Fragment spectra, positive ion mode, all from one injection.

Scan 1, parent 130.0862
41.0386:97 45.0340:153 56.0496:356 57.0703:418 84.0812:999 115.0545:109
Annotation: Likely formula C6H11NO2 ([M+H]+, ion C6H12NO2+). Class: Carboxylic acids and derivatives. Retention time: 23.4 min.
Annotated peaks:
- 41.0386 C3H5+
- 45.0340 C2H5O+
- 56.0496 C3H6N+
- 57.0703 C4H9+
- 84.0812 C5H10N+

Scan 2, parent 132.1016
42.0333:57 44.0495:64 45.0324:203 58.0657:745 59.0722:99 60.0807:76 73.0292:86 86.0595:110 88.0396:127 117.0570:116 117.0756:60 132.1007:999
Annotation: Likely formula C6H13NO2 ([M+H]+, ion C6H14NO2+). Retention time: 24.8 min.
Annotated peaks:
- 42.0333 C2H4N+
- 44.0495 C2H6N+
- 58.0657 C3H8N+
- 60.0807 C3H10N+
- 73.0292 C3H5O2+
- 86.0595 C4H8NO+
- 88.0396 C3H6NO2+
- 132.1007 precursor

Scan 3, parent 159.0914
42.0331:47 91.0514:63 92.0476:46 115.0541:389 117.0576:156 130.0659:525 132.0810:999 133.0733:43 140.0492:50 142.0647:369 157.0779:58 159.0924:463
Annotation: Ion formula C10H11N2+; adduct and structure open. Retention time: 20.0 min.
Annotated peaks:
- 42.0331 C2H4N+
- 115.0541 C9H7+
- 117.0576 C8H7N+•
- 130.0659 C9H8N+
- 132.0810 C9H10N+
- 142.0647 C10H8N+
- 159.0924 precursor

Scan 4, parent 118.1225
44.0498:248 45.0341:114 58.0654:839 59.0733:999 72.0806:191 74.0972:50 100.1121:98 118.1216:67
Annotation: Ion formula C6H16NO+; adduct and structure open. Class: Organonitrogen compounds. Retention time: 26.3 min.
Annotated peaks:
- 44.0498 C2H6N+
- 45.0341 C2H5O+
- 58.0654 C3H8N+
- 72.0806 C4H10N+
- 74.0972 C4H12N+
- 100.1121 C6H14N+
- 118.1216 precursor

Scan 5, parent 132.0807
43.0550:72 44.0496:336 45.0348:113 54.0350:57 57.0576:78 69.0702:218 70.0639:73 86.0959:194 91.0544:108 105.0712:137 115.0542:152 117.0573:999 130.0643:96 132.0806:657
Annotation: Ion formula C9H10N+; adduct and structure open. Retention time: 19.2 min.
Annotated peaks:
- 43.0550 C3H7+
- 44.0496 C2H6N+
- 91.0544 C7H7+
- 115.0542 C9H7+
- 117.0573 C8H7N+•
- 132.0806 precursor

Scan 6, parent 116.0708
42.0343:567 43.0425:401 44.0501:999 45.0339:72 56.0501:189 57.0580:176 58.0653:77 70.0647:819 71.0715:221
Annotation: Ion formula C5H10NO2+; adduct and structure open. Retention time: 16.1 min.
Annotated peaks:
- 42.0343 C2H4N+
- 44.0501 C2H6N+
- 45.0339 C2H5O+
- 56.0501 C3H6N+
- 58.0653 C3H8N+
- 70.0647 C4H8N+

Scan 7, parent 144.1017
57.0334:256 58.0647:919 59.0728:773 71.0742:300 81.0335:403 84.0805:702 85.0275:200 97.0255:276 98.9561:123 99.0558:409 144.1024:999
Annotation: Ion formula C7H14NO2+; adduct and structure open. Retention time: 21.8 min.
Annotated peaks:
- 57.0334 C3H5O+
- 58.0647 C3H8N+
- 81.0335 C5H5O+
- 84.0805 C5H10N+
- 85.0275 C4H5O2+
- 144.1024 precursor

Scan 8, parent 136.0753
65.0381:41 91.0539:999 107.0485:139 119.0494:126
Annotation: Ion formula C8H10NO+; adduct and structure open. Class: Phenols. Retention time: 24.3 min.
Annotated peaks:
- 65.0381 C5H5+
- 91.0539 C7H7+
- 107.0485 C7H7O+
- 119.0494 C8H7O+

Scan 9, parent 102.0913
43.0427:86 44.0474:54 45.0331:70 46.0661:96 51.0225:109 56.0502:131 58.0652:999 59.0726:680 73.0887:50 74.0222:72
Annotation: Ion formula C5H12NO+; adduct and structure open. Class: Organonitrogen compounds. Possibly formed in the source. Retention time: 17.5 min.
Annotated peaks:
- 45.0331 C2H5O+
- 51.0225 C4H3+
- 56.0502 C3H6N+
- 58.0652 C3H8N+

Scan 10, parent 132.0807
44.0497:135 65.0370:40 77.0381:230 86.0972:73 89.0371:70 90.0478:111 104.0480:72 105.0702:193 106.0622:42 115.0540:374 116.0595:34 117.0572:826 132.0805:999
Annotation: Ion formula C9H10N+; adduct and structure open. Class: Indoles and derivatives. Retention time: 20.0 min.
Annotated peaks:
- 44.0497 C2H6N+
- 77.0381 C6H5+
- 105.0702 C8H9+
- 115.0540 C9H7+
- 117.0572 C8H7N+•
- 132.0805 precursor

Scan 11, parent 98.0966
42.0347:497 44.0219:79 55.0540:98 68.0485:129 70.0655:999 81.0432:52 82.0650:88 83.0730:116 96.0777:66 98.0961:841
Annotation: Ion formula C6H12N+; adduct and structure open. Retention time: 17.3 min.
Annotated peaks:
- 42.0347 C2H4N+
- 55.0540 C4H7+
- 68.0485 C4H6N+
- 70.0655 C4H8N+
- 82.0650 C5H8N+
- 98.0961 precursor
Chance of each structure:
- 0.10 1-methylpiperidin-3-ol, CN1CCCC(O)C1 as [M+H-H2O]+
- 0.05 1-methyl-1-azoniabicyclo[3.1.0]hexane, C[N+]12CCCC1C2 as [M]+
- 0.03 1-ethyl-3,4-dihydro-2H-pyrrol-1-ium, CC[N+]1=CCCC1 as [M]+
- 0.82 something else

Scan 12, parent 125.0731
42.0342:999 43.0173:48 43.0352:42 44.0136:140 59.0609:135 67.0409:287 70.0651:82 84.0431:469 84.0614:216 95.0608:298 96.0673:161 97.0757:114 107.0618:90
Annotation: Ion formula C6H9N2O+; adduct and structure open. Retention time: 26.1 min.
Annotated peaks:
- 42.0342 C2H4N+
- 43.0173 C2H3O+
- 44.0136 CH2NO+
- 59.0609 C2H7N2+
- 70.0651 C4H8N+
- 95.0608 C5H7N2+
- 97.0757 C5H9N2+

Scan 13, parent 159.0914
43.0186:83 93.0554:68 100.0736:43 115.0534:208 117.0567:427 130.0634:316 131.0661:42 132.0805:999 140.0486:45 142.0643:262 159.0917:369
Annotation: Likely formula C10H10N2 ([M+H]+, ion C10H11N2+). Class: Indoles and derivatives. Retention time: 18.9 min.
Annotated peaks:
- 115.0534 C9H7+
- 117.0567 C8H7N+•
- 132.0805 C9H10N+
- 142.0643 C10H8N+
- 159.0917 precursor
Chance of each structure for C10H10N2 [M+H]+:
- 0.39 1,2,3,4-tetrahydropyrrolo[2,3-b]indole, c1ccc2c3c([nH]c2c1)NCC3
- 0.10 3-(aziridin-2-yl)-1H-indole, c1ccc2c(C3CN3)c[nH]c2c1
- 0.06 2-(1H-indol-3-yl)ethanimine, N=CCc1c[nH]c2ccccc12
- 0.45 something else

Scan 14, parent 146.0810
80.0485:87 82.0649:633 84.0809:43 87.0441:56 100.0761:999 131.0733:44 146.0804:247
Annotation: Likely formula C6H11NO3 ([M+H]+, ion C6H12NO3+). Class: Carboxylic acids and derivatives. Retention time: 21.7 min.
Annotated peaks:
- 80.0485 C5H6N+
- 82.0649 C5H8N+
- 84.0809 C5H10N+
- 87.0441 C4H7O2+
- 100.0761 C5H10NO+
- 146.0804 precursor
Chance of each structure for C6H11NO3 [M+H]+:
- 0.36 CN1CC(O)CC1C(=O)O
- 0.07 O=C(O)C1CCC(O)CN1
- 0.04 (4-hydroxy-1-methylpyrrolidin-2-yl) formate, CN1CC(O)CC1OC=O
- 0.53 something else

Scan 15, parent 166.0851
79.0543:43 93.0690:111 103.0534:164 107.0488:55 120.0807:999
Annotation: Phenylalanine, NC(Cc1ccccc1)C(=O)O; C9H11NO2, [M+H]+. No standard was run. Class: Carboxylic acids and derivatives. Retention time: 17.2 min.
Annotated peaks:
- 79.0543 C6H7+ (piece *c1ccccc1)
- 93.0690 C7H9+ (piece *Cc1ccccc1)
- 103.0534 C8H7+
- 107.0488 C7H7O+
- 120.0807 C8H10N+ phenylalanine immonium
Chance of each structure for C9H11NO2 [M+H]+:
- 0.95 Phenylalanine, NC(Cc1ccccc1)C(=O)O
- 0.05 something else

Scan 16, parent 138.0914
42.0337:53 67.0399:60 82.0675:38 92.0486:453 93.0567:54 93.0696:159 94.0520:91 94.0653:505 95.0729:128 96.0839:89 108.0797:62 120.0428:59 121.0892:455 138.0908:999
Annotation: Ion formula C8H12NO+; adduct and structure open. Class: Pyridines and derivatives. Retention time: 17.6 min.
Annotated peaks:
- 42.0337 C2H4N+
- 92.0486 C6H6N+
- 93.0567 C6H7N+•
- 93.0696 C7H9+
- 94.0653 C6H8N+
- 108.0797 C7H10N+
- 121.0892 C8H11N+•
- 138.0908 precursor
Chance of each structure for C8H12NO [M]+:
- 0.09 1-hydroxy-2,3,6-trimethylpyridin-1-ium, Cc1ccc(C)[n+](O)c1C
- 0.07 1-hydroxy-3,4,5-trimethylpyridin-1-ium, Cc1c[n+](O)cc(C)c1C
- 0.05 1-hydroxy-2,3,4-trimethylpyridin-1-ium, Cc1cc[n+](O)c(C)c1C
- 0.05 1-hydroxy-2,4,6-trimethylpyridin-1-ium, Cc1cc(C)[n+](O)c(C)c1
- 0.74 something else

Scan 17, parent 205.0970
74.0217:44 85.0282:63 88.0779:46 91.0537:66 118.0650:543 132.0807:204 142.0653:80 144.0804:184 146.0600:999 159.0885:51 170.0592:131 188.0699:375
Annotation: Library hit: Tryptophan; C11H12N2O2; [M+H]+; C(c1c[nH]c2ccccc12)C(N)C(=O)O. Isomers are not excluded. Compound class: Indoles and derivatives. Retention time: 18.8 min.
Annotated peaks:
- 91.0537 C7H7+
- 118.0650 C8H8N+ (piece *c1c[nH]c2ccccc12)
- 132.0807 C9H10N+ (piece *Cc1c[nH]c2ccccc12)
- 142.0653 C10H8N+
- 144.0804 C10H10N+
- 146.0600 C9H8NO+
- 170.0592 C11H8NO+
- 188.0699 C11H10NO2+

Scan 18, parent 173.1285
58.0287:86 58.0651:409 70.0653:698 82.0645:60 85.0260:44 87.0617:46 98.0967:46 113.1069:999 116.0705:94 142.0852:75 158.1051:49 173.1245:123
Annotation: Ion formula C8H17N2O2+; adduct and structure open. Retention time: 23.8 min.
Annotated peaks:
- 58.0287 C2H4NO+
- 58.0651 C3H8N+
- 70.0653 C4H8N+
- 82.0645 C5H8N+
- 98.0967 C6H12N+
- 113.1069 C6H13N2+
- 116.0705 C5H10NO2+
- 142.0852 C7H12NO2+

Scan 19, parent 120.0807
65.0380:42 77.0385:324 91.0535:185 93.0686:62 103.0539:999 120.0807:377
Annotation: Ion formula C8H10N+; adduct and structure open. Possibly formed in the source. Retention time: 16.5 min.
Annotated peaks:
- 65.0380 C5H5+
- 77.0385 C6H5+
- 91.0535 C7H7+
- 103.0539 C8H7+
- 120.0807 precursor

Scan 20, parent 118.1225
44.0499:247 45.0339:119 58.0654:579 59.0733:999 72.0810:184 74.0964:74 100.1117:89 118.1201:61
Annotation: Ion formula C6H16NO+; adduct and structure open. Class: Organonitrogen compounds. Retention time: 25.8 min.
Annotated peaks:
- 44.0499 C2H6N+
- 45.0339 C2H5O+
- 58.0654 C3H8N+
- 72.0810 C4H10N+
- 74.0964 C4H12N+
- 100.1117 C6H14N+

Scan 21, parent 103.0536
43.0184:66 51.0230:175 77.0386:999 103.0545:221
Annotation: Ion formula C8H7+; adduct and structure open. Retention time: 17.3 min.
Annotated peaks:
- 51.0230 C4H3+
- 77.0386 C6H5+
- 103.0545 precursor

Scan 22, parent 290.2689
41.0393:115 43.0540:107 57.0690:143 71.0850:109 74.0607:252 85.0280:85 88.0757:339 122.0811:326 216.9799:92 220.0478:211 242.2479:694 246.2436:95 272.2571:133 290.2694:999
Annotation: Ion formula C16H36NO3+; adduct and structure open. Retention time: 24.5 min.
Annotated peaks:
- 41.0393 C3H5+
- 43.0540 C3H7+
- 57.0690 C4H9+
- 71.0850 C5H11+
- 74.0607 C3H8NO+
- 85.0280 C4H5O2+
- 88.0757 C4H10NO+
- 122.0811 C4H12NO3+
- 242.2479 C15H32NO+
- 246.2436 C14H32NO2+
- 272.2571 C16H34NO2+
- 290.2694 precursor
Chance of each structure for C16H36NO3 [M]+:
- 0.30 dodecyl-hydroxy-bis(2-hydroxyethyl)azanium, CCCCCCCCCCCC[N+](O)(CCO)CCO
- 0.70 something else

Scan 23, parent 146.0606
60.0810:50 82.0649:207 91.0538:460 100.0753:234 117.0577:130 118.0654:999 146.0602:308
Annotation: Ion formula C9H8NO+; adduct and structure open. Possibly formed in the source. Retention time: 18.2 min.
Annotated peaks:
- 91.0538 C7H7+
- 117.0577 C8H7N+•
- 118.0654 C8H8N+
- 146.0602 precursor

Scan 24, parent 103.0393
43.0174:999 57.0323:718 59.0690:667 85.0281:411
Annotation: Ion formula C4H7O3+; adduct and structure open. Possibly formed in the source. Retention time: 21.7 min.
Annotated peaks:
- 43.0174 C2H3O+
- 85.0281 C4H5O2+

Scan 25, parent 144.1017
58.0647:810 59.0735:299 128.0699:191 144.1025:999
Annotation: Ion formula C7H14NO2+; adduct and structure open. Retention time: 23.0 min.
Annotated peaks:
- 58.0647 C3H8N+
- 128.0699 C6H10NO2+
- 144.1025 precursor

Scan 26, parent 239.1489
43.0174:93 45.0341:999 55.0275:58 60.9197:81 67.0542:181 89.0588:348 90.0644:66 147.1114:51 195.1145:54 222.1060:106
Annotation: Likely formula C10H22O6 ([M+H]+, ion C10H23O6+). Retention time: 22.9 min.
Annotated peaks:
- 43.0174 C2H3O+
- 45.0341 C2H5O+
- 67.0542 C5H7+
- 89.0588 C4H9O2+
Chance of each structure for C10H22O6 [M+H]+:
- 0.49 pentaethylene glycol, OCCOCCOCCOCCOCCO
- 0.51 something else

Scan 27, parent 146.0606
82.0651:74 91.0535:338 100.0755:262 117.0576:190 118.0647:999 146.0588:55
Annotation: Ion formula C9H8NO+; adduct and structure open. Possibly formed in the source. Retention time: 18.8 min.
Annotated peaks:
- 91.0535 C7H7+
- 117.0576 C8H7N+•
- 118.0647 C8H8N+
- 146.0588 precursor

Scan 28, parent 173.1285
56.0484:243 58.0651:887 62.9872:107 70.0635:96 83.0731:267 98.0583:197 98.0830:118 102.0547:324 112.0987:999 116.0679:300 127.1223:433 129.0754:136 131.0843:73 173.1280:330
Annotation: Likely formula C8H16N2O2 ([M+H]+, ion C8H17N2O2+). Retention time: 24.6 min.
Annotated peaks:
- 58.0651 C3H8N+
- 102.0547 C4H8NO2+
- 127.1223 C7H15N2+
- 173.1280 precursor

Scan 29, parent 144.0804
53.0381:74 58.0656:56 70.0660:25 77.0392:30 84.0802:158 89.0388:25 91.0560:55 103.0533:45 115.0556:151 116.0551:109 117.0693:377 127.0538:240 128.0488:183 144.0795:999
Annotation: Ion formula C10H10N+; adduct and structure open. Retention time: 18.7 min.
Annotated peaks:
- 53.0381 C4H5+
- 77.0392 C6H5+
- 89.0388 C7H5+
- 103.0533 C8H7+
- 117.0693 C9H9+
- 127.0538 C10H7+
- 128.0488 C9H6N+
- 144.0795 precursor

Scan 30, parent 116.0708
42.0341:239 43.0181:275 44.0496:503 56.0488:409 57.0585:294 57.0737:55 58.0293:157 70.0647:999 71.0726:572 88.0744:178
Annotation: Ion formula C5H10NO2+; adduct and structure open. Retention time: 24.8 min.
Annotated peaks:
- 42.0341 C2H4N+
- 43.0181 C2H3O+
- 44.0496 C2H6N+
- 56.0488 C3H6N+
- 58.0293 C2H4NO+
- 70.0647 C4H8N+

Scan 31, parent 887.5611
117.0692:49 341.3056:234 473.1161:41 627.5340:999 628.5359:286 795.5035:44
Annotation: Likely formula C47H83O13P ([M+H]+, ion C47H84O13P+). Class: Glycerophospholipids. Retention time: 18.0 min.
Annotated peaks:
- 117.0692 C9H9+
- 341.3056 C21H41O3+
- 627.5340 C41H71O4+
- 795.5035 C40H76O13P+

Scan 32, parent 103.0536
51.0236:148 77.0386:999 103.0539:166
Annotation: Ion formula C8H7+; adduct and structure open. Retention time: 18.1 min.
Annotated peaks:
- 51.0236 C4H3+
- 77.0386 C6H5+
- 103.0539 precursor

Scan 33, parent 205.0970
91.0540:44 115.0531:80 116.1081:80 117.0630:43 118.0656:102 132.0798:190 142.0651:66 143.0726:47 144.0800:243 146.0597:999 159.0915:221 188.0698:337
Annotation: [M+H]+ of Tryptophan (C11H12N2O2); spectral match. NC(Cc1c[nH]c2ccccc12)C(=O)O. Belongs to Indoles and derivatives. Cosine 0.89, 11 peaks. Retention time: 18.3 min.
Annotated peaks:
- 91.0540 C7H7+
- 118.0656 C8H8N+ (piece *c1c[nH]c2ccccc12)
- 132.0798 C9H10N+ (piece *Cc1c[nH]c2ccccc12)
- 142.0651 C10H8N+
- 144.0800 C10H10N+
- 146.0597 C9H8NO+
- 159.0915 C10H11N2+ tryptophan immonium
- 188.0698 C11H10NO2+

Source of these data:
Species: Homo sapiens
Acquired on: 6545 Q-TOF LC/MS
Dose: 10 uL injection
Dataset: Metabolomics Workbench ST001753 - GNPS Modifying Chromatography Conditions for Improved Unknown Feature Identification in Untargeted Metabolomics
